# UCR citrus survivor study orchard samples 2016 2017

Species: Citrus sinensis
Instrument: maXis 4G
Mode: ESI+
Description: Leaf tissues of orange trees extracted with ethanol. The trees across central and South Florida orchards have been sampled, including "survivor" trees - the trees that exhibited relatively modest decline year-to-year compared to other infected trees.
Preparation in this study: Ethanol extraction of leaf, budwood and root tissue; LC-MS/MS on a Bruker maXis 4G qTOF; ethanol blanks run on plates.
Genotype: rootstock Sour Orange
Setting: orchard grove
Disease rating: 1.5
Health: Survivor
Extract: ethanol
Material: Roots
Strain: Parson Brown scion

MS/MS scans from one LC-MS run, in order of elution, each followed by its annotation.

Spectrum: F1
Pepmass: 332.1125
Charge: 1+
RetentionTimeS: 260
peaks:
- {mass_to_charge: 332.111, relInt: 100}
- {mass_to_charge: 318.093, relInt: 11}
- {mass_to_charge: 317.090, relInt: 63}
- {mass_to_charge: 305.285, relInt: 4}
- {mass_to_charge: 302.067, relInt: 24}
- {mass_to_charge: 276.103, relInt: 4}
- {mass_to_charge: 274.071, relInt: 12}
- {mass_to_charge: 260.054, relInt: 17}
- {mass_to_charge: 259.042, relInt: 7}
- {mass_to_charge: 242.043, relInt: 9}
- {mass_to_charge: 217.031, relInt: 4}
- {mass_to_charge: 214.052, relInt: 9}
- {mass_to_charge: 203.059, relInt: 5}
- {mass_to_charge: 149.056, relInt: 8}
C17H18NO6+; most likely C17H17NO6 as [M+H]+. No structure assigned. Class: Quinolines and derivatives.
Annotated peaks: 332.111 = C17H18NO6+ (precursor); 302.067 = C15H12NO6+ (C2H6 lost); 274.071 = C14H12NO5+ (C3H6O lost); 260.054 = C13H10NO5+ (C4H8O lost); 242.043 = C13H8NO4+ (C4H10O2 lost)

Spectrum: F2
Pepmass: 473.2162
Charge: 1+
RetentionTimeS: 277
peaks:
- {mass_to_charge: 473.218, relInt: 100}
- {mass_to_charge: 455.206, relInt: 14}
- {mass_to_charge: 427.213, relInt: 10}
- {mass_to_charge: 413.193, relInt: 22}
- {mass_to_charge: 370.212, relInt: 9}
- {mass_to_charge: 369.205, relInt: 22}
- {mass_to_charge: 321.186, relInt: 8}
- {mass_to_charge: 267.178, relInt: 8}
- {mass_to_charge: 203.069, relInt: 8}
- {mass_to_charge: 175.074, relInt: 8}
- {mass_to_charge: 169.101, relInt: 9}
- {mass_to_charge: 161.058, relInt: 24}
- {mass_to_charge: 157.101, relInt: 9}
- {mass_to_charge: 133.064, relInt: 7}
Ion formula probably C26H33O8+.
Chance of each structure for C26H32O8 [M+H]+: CC1(C)OC2CC(=O)OCC23C1CC(O)C1(C)C3CCC2(C)C(c3ccoc3)OC(=O)C3OC321, p=0.18; Isoobacunoic acid, CC1(C)OC(CC(=O)O)C2(C)C1CC(=O)C1(C)C2CCC2(C)C(c3ccoc3)OC(=O)C3OC321, p=0.06; something else, p=0.76
Annotated peaks: 473.218 = C26H33O8+ (precursor); 455.206 = C26H31O7+ (H2O lost); 427.213 = C25H31O6+ (CH2O2 lost); 413.193 = C24H29O6+ (C2H4O2 lost); 369.205 = C23H29O4+; 321.186 = C22H25O2+; 203.069 = C12H11O3+; 175.074 = C11H11O2+; 169.101 = C13H13+; 161.058 = C10H9O2+; 157.101 = C12H13+; 133.064 = C9H9O+

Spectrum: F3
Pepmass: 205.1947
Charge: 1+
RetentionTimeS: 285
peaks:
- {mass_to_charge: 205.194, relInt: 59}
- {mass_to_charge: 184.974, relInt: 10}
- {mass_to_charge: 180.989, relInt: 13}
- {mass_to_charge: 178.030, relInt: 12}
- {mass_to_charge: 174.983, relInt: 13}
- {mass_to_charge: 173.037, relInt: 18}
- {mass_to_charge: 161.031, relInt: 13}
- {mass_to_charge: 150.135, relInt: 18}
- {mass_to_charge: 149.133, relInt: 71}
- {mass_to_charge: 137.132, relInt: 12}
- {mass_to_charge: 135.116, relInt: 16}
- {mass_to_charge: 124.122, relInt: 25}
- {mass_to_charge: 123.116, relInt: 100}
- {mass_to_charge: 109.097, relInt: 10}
Composition C15H25+; not identified further.
Annotated peaks: 205.194 = C15H25+ (precursor); 149.133 = C11H17+ (C4H8 lost); 137.132 = C10H17+ (C5H8 lost); 135.116 = C10H15+ (C5H10 lost); 123.116 = C9H15+ (C6H10 lost)
